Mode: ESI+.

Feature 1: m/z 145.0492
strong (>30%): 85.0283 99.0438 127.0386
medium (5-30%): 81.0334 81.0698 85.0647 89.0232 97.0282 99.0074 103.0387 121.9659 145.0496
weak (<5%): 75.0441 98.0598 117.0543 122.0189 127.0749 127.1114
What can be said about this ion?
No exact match. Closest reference: a known compound, Cc1cc(O)c(C)o1 ([M+H]+ 113.0597), shifted by +31.9898 (+O2). (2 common, 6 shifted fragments) Formula C6H8O4, [M+H]+. Treat the relationship as a lead only. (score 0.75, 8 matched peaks). Retention 0.7 min.
Annotated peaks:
85.0283 C4H5O2+
89.0232 C3H5O3+
97.0282 C5H5O2+
99.0438 C5H7O2+
103.0387 C4H7O3+
117.0543 C5H9O3+
127.0386 C6H7O3+
145.0496 C6H9O4+ (precursor)

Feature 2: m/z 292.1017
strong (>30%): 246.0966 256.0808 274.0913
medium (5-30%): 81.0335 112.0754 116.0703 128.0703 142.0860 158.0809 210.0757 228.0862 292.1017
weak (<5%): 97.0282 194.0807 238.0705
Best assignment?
The ion is C11H18NO8+. Retention 0.5 min.
Annotated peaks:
81.0335 C5H5O+
112.0754 C6H10NO+
116.0703 C5H10NO2+
128.0703 C6H10NO2+
142.0860 C7H12NO2+
158.0809 C7H12NO3+
194.0807 C10H12NO3+
210.0757 C10H12NO4+
228.0862 C10H14NO5+
246.0966 C10H16NO6+
256.0808 C11H14NO6+
274.0913 C11H16NO7+
292.1017 C11H18NO8+ (precursor)

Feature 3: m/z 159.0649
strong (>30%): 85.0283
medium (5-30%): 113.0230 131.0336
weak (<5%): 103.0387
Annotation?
The ion is C7H11O4+. Retention 0.8 min.
Annotated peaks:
85.0283 C4H5O2+
113.0230 C5H5O3+
131.0336 C5H7O4+

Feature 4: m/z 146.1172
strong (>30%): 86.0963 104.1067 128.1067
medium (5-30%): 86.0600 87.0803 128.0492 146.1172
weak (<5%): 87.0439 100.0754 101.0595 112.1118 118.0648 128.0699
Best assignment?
The ion is C7H16NO2+. Retention 0.5 min.
Annotated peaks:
86.0600 C4H8NO+
86.0963 C5H12N+
87.0803 C5H11O+
104.1067 C5H14NO+
128.1067 C7H14NO+
146.1172 C7H16NO2+ (precursor)

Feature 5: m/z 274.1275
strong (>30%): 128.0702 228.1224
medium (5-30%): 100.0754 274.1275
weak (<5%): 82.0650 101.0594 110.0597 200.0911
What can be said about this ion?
Best ion formula, uncertain: C12H20NO6+. Another ion of the same compound would help confirm this. Retention 0.7 min.
Annotated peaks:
82.0650 C5H8N+
100.0754 C5H10NO+
128.0702 C6H10NO2+
228.1224 C11H18NO4+
274.1275 C12H20NO6+ (precursor)

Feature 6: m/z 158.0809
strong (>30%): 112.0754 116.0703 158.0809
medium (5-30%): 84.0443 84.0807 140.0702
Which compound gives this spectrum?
N-acetylproline, CC(=O)N1CCCC1C(=O)O; C7H11NO3, [M+H]+. No standard was run. Retention 0.6 min.
Chance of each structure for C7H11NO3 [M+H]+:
N-acetylproline, CC(=O)N1CCCC1C(=O)O, p=92%
something else, p=8%
Annotated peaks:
84.0443 C4H6NO+
84.0807 C5H10N+
112.0754 C6H10NO+
116.0703 C5H10NO2+
140.0702 C7H10NO2+
158.0809 C7H12NO3+ (precursor)

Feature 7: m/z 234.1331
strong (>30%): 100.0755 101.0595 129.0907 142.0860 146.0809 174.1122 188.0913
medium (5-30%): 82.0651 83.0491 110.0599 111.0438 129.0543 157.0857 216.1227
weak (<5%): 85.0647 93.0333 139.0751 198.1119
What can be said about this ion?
Likely formula C10H19NO5 ([M+H]+, ion C10H20NO5+). Retention 0.8 min.
Annotated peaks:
82.0651 C5H8N+
83.0491 C5H7O+
100.0755 C5H10NO+
101.0595 C5H9O2+
110.0599 C6H8NO+
111.0438 C6H7O2+
129.0543 C6H9O3+
129.0907 C7H13O2+
139.0751 C8H11O2+
142.0860 C7H12NO2+
146.0809 C6H12NO3+
157.0857 C8H13O3+
174.1122 C8H16NO3+
188.0913 C8H14NO4+
216.1227 C10H18NO4+

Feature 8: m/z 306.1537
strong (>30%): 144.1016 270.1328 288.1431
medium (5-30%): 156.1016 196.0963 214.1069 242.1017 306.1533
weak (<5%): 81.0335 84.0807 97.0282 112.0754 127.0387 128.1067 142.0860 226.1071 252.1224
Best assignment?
Likely formula C13H23NO7 ([M+H]+, ion C13H24NO7+). Retention 0.5 min.
Chance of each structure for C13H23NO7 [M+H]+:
CCOC(=O)C1CCCN1CC(=O)C(O)C(O)C(O)CO (in silico), p=15%
CCOC(=O)C1CCCN1CC1(O)OC(CO)C(O)C1O (in silico), p=3%
CCOC(=O)C1CCCN1CC1(O)OCC(O)C(O)C1O (in silico), p=3%
something else, p=79%
Annotated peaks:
128.1067 C7H14NO+
144.1016 C7H14NO2+
156.1016 C8H14NO2+
196.0963 C10H14NO3+
214.1069 C10H16NO4+
242.1017 C11H16NO5+
270.1328 C13H20NO5+
288.1431 C13H22NO6+
306.1533 C13H24NO7+ (precursor)

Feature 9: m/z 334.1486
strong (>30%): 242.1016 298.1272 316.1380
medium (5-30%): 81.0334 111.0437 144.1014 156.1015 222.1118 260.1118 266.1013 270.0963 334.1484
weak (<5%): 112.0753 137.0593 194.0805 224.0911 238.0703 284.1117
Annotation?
The ion is C14H24NO8+. Retention 0.6 min.
Annotated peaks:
81.0334 C5H5O+
111.0437 C6H7O2+
112.0753 C6H10NO+
144.1014 C7H14NO2+
156.1015 C8H14NO2+
222.1118 C12H16NO3+
224.0911 C11H14NO4+
238.0703 C11H12NO5+
242.1016 C11H16NO5+
260.1118 C11H18NO6+
266.1013 C13H16NO5+
270.0963 C12H16NO6+
298.1272 C14H20NO6+
316.1380 C14H22NO7+
334.1484 C14H24NO8+ (precursor)

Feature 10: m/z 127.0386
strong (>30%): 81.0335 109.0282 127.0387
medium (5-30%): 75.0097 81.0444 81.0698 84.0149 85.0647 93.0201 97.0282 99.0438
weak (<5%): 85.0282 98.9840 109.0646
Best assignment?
The ion is C6H7O3+. Retention 0.6 min.
Annotated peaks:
81.0335 C5H5O+
97.0282 C5H5O2+
99.0438 C5H7O2+
109.0282 C6H5O2+
127.0387 C6H7O3+ (precursor)

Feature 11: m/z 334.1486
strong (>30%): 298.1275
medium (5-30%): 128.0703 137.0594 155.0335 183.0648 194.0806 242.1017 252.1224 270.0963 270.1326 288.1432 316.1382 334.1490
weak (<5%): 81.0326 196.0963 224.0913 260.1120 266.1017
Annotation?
The ion is C14H24NO8+. Likely class: Carboxylic acids and derivatives. Retention 0.8 min.
Annotated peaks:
81.0326 C5H5O+
128.0703 C6H10NO2+
137.0594 C8H9O2+
155.0335 C7H7O4+
183.0648 C9H11O4+
224.0913 C11H14NO4+
242.1017 C11H16NO5+
252.1224 C13H18NO4+
260.1120 C11H18NO6+
270.0963 C12H16NO6+
270.1326 C13H20NO5+
288.1432 C13H22NO6+
298.1275 C14H20NO6+
316.1382 C14H22NO7+
334.1490 C14H24NO8+ (precursor)

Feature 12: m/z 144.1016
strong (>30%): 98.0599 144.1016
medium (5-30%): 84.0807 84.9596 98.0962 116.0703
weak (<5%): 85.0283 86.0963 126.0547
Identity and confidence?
The ion is C7H14NO2+. Retention 0.8 min.
Annotated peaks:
84.0807 C5H10N+
98.0599 C5H8NO+
98.0962 C6H12N+
116.0703 C5H10NO2+
144.1016 C7H14NO2+ (precursor)

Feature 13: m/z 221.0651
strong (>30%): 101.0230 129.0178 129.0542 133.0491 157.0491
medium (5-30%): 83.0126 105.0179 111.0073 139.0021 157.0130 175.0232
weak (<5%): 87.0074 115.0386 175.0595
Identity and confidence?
Likely formula C8H12O7 ([M+H]+, ion C8H13O7+). Retention 0.7 min.
Chance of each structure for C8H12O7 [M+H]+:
2-(2-ethoxy-2-oxoethyl)-2-hydroxybutanedioic acid, CCOC(=O)CC(O)(CC(=O)O)C(=O)O, p=6%
CCOC(=O)C1OC(=O)C(O)C(O)C1O, p=5%
3-ethoxycarbonyl-2,3-dihydroxy-4-oxopentanoic acid, CCOC(=O)C(O)(C(C)=O)C(O)C(=O)O, p=4%
3-ethoxycarbonyl-3-hydroxypentanedioic acid, CCOC(=O)C(O)(CC(=O)O)CC(=O)O, p=4%
something else, p=81%
Annotated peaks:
83.0126 C4H3O2+
101.0230 C4H5O3+
105.0179 C3H5O4+
111.0073 C5H3O3+
115.0386 C5H7O3+
129.0178 C5H5O4+
129.0542 C6H9O3+
133.0491 C5H9O4+
157.0130 C6H5O5+
157.0491 C7H9O4+
175.0232 C6H7O6+
175.0595 C7H11O5+

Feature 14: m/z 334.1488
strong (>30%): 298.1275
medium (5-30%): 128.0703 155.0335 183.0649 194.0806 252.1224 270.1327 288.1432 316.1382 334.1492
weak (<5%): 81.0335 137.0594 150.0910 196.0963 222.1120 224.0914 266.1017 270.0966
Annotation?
The ion is C14H24NO8+. Retention 0.9 min.
Annotated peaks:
81.0335 C5H5O+
128.0703 C6H10NO2+
137.0594 C8H9O2+
155.0335 C7H7O4+
183.0649 C9H11O4+
196.0963 C10H14NO3+
224.0914 C11H14NO4+
252.1224 C13H18NO4+
266.1017 C13H16NO5+
270.0966 C12H16NO6+
270.1327 C13H20NO5+
288.1432 C13H22NO6+
298.1275 C14H20NO6+
316.1382 C14H22NO7+
334.1492 C14H24NO8+ (precursor)

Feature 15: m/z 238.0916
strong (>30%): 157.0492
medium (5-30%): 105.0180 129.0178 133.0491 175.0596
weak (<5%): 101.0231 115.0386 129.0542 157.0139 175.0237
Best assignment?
Likely formula C8H12O7 ([M+NH4]+, ion C8H16NO7+). Retention 0.7 min.
Annotated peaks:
105.0180 C3H5O4+
129.0178 C5H5O4+
129.0542 C6H9O3+
133.0491 C5H9O4+
157.0492 C7H9O4+
175.0596 C7H11O5+

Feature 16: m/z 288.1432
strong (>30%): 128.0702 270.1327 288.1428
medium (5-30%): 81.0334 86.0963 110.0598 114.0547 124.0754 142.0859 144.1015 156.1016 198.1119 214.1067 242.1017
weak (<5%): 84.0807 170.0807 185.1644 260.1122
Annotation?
The ion is C13H22NO6+. Retention 0.6 min.
Annotated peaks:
81.0334 C5H5O+
84.0807 C5H10N+
86.0963 C5H12N+
110.0598 C6H8NO+
114.0547 C5H8NO2+
124.0754 C7H10NO+
128.0702 C6H10NO2+
142.0859 C7H12NO2+
144.1015 C7H14NO2+
156.1016 C8H14NO2+
170.0807 C8H12NO3+
198.1119 C10H16NO3+
214.1067 C10H16NO4+
242.1017 C11H16NO5+
260.1122 C11H18NO6+
270.1327 C13H20NO5+
288.1428 C13H22NO6+ (precursor)

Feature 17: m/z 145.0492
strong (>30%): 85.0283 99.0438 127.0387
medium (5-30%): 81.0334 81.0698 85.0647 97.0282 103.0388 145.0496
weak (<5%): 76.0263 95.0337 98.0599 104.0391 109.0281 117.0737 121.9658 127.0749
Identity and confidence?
The ion is C6H9O4+. Retention 0.6 min.
Annotated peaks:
81.0334 C5H5O+
85.0283 C4H5O2+
97.0282 C5H5O2+
99.0438 C5H7O2+
103.0388 C4H7O3+
109.0281 C6H5O2+
127.0387 C6H7O3+
145.0496 C6H9O4+ (precursor)

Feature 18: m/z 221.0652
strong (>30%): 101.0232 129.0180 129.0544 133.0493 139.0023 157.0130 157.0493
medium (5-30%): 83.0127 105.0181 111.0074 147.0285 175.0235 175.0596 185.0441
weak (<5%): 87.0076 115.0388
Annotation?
Likely formula C8H12O7 ([M+H]+, ion C8H13O7+). Retention 0.8 min.
Chance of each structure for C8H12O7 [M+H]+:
2-(2-ethoxy-2-oxoethyl)-2-hydroxybutanedioic acid, CCOC(=O)CC(O)(CC(=O)O)C(=O)O, p=6%
CCOC(=O)C1OC(=O)C(O)C(O)C1O, p=5%
3-ethoxycarbonyl-2,3-dihydroxy-4-oxopentanoic acid, CCOC(=O)C(O)(C(C)=O)C(O)C(=O)O, p=4%
3-ethoxycarbonyl-3-hydroxypentanedioic acid, CCOC(=O)C(O)(CC(=O)O)CC(=O)O, p=4%
something else, p=81%
Annotated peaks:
83.0127 C4H3O2+
87.0076 C3H3O3+
101.0232 C4H5O3+
105.0181 C3H5O4+
111.0074 C5H3O3+
115.0388 C5H7O3+
129.0180 C5H5O4+
129.0544 C6H9O3+
133.0493 C5H9O4+
147.0285 C5H7O5+
157.0130 C6H5O5+
157.0493 C7H9O4+
175.0235 C6H7O6+
175.0596 C7H11O5+
185.0441 C8H9O5+

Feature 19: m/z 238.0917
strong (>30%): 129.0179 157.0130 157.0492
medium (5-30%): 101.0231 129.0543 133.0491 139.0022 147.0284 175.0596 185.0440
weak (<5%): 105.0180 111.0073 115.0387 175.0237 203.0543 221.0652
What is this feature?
Likely formula C8H12O7 ([M+NH4]+, ion C8H16NO7+). Retention 0.8 min.
Annotated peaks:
101.0231 C4H5O3+
105.0180 C3H5O4+
129.0179 C5H5O4+
129.0543 C6H9O3+
133.0491 C5H9O4+
147.0284 C5H7O5+
157.0130 C6H5O5+
157.0492 C7H9O4+
175.0237 C6H7O6+
175.0596 C7H11O5+
185.0440 C8H9O5+
203.0543 C8H11O6+

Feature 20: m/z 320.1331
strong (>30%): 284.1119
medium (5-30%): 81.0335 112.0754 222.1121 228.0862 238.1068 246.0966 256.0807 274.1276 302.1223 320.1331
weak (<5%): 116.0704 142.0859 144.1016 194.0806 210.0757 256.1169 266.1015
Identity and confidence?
The ion is C13H22NO8+. Retention 0.5 min.
Annotated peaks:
81.0335 C5H5O+
112.0754 C6H10NO+
144.1016 C7H14NO2+
222.1121 C12H16NO3+
228.0862 C10H14NO5+
238.1068 C12H16NO4+
246.0966 C10H16NO6+
256.0807 C11H14NO6+
256.1169 C12H18NO5+
274.1276 C12H20NO6+
284.1119 C13H18NO6+
302.1223 C13H20NO7+
320.1331 C13H22NO8+ (precursor)

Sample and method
Acquired on: Q Exactive
Preparation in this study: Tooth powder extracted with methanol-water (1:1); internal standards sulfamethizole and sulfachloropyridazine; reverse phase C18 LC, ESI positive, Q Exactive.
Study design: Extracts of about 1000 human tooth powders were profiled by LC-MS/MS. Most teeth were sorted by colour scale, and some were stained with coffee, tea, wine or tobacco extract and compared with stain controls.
Sample: method: C18 reverse phase, ESI positive, Q Exactive; extract: methanol-water (1:1); material: wine stain extract; run type: standard
Title: phase2 1000 teeth
Repository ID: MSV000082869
